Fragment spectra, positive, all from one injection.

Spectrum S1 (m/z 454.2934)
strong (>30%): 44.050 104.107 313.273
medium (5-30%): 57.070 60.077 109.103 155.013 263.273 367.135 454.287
Level 3: LPE 16:0 | C21H44NO7P | [M+H]+. Observed at 543 s.
Fragment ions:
313.273 C19H37O3+ (loss of C2H8NO4P)
263.273 C19H35+ (loss of C2H10NO7P)
57.070 C4H9+
44.050 C2H6N+

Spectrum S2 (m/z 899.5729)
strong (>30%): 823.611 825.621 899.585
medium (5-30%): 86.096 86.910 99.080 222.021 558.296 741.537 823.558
No annotation. Observed at 610 s.

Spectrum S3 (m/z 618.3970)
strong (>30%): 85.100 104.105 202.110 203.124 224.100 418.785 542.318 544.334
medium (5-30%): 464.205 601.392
Not annotated. Observed at 474 s.

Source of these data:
Organism: Homo sapiens
MS platform: 6545 Q-TOF LC/MS
Run details: dose: 10 uL injection; gradient duration: 120 min
Title: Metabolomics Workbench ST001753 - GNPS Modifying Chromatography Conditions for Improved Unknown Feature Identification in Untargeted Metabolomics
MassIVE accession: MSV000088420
